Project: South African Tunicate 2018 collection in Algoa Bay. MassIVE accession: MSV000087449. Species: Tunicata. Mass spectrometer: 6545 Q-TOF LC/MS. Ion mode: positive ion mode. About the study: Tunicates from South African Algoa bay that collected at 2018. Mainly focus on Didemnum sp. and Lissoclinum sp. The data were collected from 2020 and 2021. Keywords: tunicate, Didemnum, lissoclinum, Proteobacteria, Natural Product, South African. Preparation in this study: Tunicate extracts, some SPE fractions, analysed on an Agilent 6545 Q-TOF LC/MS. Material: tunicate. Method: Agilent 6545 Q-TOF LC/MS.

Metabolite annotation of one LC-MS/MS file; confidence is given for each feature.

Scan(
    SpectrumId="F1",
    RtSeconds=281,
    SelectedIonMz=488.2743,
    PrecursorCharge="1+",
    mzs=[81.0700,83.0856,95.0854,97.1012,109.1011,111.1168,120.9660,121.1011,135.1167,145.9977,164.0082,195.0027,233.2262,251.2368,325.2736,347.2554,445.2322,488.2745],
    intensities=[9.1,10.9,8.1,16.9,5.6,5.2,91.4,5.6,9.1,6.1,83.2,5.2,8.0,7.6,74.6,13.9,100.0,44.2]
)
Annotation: C22H44NNaO7P+; most likely C22H44NO7P as [M+Na]+. No structure assigned. Class: Glycerophospholipids.

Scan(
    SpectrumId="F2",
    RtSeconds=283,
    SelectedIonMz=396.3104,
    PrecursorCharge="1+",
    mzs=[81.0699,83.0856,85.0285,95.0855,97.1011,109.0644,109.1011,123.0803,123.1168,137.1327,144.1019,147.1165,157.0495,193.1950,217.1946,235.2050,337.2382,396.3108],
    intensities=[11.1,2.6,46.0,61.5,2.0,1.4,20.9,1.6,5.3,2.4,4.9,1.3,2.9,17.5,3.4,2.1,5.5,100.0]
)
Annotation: Peaks explained: 95.0855 C7H11+, 85.0285 C4H5O2+. acylcarnitine; CAR 16:2; C23H41NO4; [M+H]+. The chain is known only by its carbons and double bonds.

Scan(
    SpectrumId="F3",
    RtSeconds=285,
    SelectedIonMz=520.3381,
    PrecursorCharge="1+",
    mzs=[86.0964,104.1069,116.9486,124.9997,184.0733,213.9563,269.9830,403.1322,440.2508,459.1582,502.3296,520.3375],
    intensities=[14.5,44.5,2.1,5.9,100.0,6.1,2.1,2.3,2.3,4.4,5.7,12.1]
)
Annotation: Peaks explained: 184.0733 C5H15NO4P+, 104.1069 C5H14NO+. Lipid: LPC 18:2 (C26H50NO7P, [M+H]+).

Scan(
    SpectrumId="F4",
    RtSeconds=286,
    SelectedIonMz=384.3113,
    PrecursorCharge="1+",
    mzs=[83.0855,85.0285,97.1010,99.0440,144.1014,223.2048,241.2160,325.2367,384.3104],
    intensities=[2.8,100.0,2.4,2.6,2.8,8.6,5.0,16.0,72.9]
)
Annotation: Peaks explained: 325.2367 C19H33O4+, 241.2160 C15H29O2+, 223.2048 C15H27O+, 85.0285 C4H5O2+. [M+H]+ of CAR 15:1, C22H41NO4 (rule-based lipid annotation).

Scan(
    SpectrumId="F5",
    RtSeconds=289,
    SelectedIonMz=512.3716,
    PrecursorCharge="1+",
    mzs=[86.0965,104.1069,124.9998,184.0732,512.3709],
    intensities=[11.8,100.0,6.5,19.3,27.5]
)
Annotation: Fragment formulas: 184.0732 C5H15NO4P+, 124.9998 C2H6O4P+, 104.1069 C5H14NO+, 86.0965 C5H12N+. Ion formula C25H55NO7P+; adduct and structure open. Class: Glycerophospholipids.

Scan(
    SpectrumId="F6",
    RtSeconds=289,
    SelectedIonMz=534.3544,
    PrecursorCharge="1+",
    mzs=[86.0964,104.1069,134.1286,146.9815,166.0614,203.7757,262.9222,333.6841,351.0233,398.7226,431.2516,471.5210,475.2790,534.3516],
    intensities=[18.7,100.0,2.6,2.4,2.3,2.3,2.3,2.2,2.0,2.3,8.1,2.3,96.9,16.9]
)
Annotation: C25H54NNaO7P+; most likely C25H54NO7P as [M+Na]+. No structure assigned. Class: Glycerophospholipids.
Chance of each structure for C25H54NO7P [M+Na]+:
  1-O-(2-methoxyhexadecyl)-glycerol-3-phosphocholine, CCCCCCCCCCCCCCC(COCC(O)COP(=O)([O-])OCC[N+](C)(C)C)OC, p=0.30
  CCCCCCCCCCCCCCCC(C)(O)OCC(O)COP(=O)([O-])OCC[N+](C)(C)C, p=0.06
  CCCCCCCCCCCCCCC(O)COCC(COP(=O)([O-])OCC[N+](C)(C)C)OC, p=0.06
  none of these, p=0.58

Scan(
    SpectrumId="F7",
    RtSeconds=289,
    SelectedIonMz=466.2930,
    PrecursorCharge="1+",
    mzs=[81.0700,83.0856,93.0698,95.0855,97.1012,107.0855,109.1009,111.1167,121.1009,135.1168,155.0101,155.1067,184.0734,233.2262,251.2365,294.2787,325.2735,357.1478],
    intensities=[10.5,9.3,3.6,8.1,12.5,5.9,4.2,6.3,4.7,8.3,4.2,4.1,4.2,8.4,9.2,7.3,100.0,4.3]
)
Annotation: Assigned ions: 325.2735 C20H37O3+, 97.1012 C7H13+. [M+H]+ of LPE 17:1, C22H44NO7P (rule-based lipid annotation).

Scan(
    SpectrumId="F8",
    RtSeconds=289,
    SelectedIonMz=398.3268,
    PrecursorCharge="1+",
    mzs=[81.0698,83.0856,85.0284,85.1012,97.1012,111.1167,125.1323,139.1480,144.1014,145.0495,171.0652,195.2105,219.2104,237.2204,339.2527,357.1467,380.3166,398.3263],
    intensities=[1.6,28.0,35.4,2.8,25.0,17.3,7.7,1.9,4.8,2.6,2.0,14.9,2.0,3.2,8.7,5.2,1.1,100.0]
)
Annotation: [M+H]+ of CAR 16:1, C23H43NO4 (rule-based lipid annotation). The chain is known only by its carbons and double bonds.

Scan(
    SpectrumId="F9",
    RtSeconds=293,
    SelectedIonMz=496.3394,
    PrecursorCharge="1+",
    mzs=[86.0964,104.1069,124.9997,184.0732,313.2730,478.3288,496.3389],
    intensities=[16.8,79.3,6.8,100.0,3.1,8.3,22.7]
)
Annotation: Lipid: LPC 16:0 (C24H50NO7P, [M+H]+).

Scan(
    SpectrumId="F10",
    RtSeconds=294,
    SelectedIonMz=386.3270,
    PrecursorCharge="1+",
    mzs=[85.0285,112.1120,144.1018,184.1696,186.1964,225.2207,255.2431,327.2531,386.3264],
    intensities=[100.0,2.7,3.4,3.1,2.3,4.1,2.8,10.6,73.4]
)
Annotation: [M+H]+ of CAR 15:0, C22H43NO4 (rule-based lipid annotation).

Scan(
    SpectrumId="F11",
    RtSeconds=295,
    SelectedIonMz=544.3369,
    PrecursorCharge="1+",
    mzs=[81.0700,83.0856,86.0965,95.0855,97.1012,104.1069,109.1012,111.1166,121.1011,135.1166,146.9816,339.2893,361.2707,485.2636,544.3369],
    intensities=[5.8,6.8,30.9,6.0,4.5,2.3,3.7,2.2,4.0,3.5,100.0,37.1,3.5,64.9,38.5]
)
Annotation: C26H52NNaO7P+; most likely C26H52NO7P as [M+Na]+. No structure assigned.

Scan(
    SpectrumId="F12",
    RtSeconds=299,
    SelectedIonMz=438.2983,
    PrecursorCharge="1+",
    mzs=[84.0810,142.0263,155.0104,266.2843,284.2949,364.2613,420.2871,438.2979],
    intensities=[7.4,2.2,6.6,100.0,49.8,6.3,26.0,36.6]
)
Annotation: [M+H]+ of LPE O-16:1, C21H44NO6P; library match, given at the level the spectrum supports. Belongs to ether lysophosphatidylethanolamine.

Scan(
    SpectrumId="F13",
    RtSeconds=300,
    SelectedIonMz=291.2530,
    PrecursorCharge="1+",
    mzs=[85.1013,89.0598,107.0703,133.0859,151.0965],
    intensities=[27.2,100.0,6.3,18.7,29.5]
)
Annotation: Main product ions: 151.0965 C6H15O4+, 85.1013 C6H13+. Ion formula C16H35O4+; adduct and structure open. Class: Organooxygen compounds.

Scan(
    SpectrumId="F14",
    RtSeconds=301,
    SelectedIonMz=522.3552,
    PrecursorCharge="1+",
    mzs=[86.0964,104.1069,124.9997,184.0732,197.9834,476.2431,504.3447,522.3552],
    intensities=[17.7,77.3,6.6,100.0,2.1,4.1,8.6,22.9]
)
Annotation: LPC 18:1, C26H52NO7P, [M+H]+; lysophosphatidylcholine by its class-specific fragments.

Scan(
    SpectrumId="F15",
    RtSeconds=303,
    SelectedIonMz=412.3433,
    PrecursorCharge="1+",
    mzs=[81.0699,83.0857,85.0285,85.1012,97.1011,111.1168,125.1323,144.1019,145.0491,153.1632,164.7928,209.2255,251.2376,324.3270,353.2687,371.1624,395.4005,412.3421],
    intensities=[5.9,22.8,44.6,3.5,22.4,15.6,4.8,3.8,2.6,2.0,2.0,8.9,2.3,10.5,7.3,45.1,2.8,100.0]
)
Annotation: Lipid: CAR 17:1 (C24H45NO4, [M+H]+).

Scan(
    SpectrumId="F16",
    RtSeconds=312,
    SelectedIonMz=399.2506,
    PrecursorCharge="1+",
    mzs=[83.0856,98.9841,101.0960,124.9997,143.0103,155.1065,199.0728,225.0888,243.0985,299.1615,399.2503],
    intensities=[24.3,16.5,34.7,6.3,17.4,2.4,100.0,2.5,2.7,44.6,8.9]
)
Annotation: [M+H]+ of Tri(butoxyethyl)phosphate (C18H39O7P); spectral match. CCCCOCCOP(=O)(OCCOCCCC)OCCOCCCC. Compound class: Organic acids and derivatives > Organic phosphoric acids and derivatives.

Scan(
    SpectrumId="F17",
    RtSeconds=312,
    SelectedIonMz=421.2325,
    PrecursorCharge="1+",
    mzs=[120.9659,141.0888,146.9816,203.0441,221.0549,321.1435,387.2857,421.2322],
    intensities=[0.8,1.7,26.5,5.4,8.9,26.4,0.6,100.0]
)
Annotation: Peaks explained: 321.1435 C12H27NaO6P+, 221.0549 C6H15NaO5P+, 203.0441 C6H13NaO4P+, 146.9816 C2H5NaO4P+. C18H39NaO7P+; most likely C18H39O7P as [M+Na]+. No structure assigned.
Chance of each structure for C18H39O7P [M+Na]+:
  Tri(butoxyethyl)phosphate, CCCCOCCOP(=O)(OCCOCCCC)OCCOCCCC, p=0.17
  none of these, p=0.83

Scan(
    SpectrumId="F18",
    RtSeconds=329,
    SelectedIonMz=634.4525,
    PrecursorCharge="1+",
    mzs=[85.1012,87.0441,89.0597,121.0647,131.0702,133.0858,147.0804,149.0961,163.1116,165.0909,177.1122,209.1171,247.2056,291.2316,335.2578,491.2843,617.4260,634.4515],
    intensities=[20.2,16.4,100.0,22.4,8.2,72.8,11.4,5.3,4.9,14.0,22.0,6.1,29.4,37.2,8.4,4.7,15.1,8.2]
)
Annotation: Nonoxynol-9, C33H60O10, [M+NH4]+, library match (level 2). SMILES CCCCCCCCCc1ccc(OCCOCCOCCOCCOCCOCCOCCOCCOCCO)cc1. Compound class: Benzenoids > Phenol ethers.

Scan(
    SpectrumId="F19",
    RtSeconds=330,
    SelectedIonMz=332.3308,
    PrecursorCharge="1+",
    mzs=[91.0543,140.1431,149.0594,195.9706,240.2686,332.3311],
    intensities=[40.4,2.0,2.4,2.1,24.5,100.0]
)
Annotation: Main product ions: 240.2686 C16H34N+, 140.1431 C9H18N+, 91.0543 C7H7+. Benzyl-dimethyl-tetradecylammonium, CCCCCCCCCCCCCC[N+](C)(C)Cc1ccccc1 or a close isomer (C23H42N, [M]+). Class: Benzene and substituted derivatives.
Chance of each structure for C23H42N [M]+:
  Benzyl-dimethyl-tetradecylammonium, CCCCCCCCCCCCCC[N+](C)(C)Cc1ccccc1, p=0.99
  none of these, p=0.01

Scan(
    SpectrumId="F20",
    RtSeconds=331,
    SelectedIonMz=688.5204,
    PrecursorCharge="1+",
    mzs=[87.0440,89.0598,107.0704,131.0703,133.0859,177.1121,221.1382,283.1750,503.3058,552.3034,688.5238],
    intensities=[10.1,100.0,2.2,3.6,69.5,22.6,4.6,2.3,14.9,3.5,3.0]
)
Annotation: Level 3: related to the [M+NH4]+ ion of Polidocanol, CCCCCCCCCCCCOCCOCCOCCOCCOCCOCCOCCOCCOCCO, with +C4H8O2 (+88.0524 Da). Likely C34H70O12, observed as [M+NH4]+. The formula is firmer than the structure.
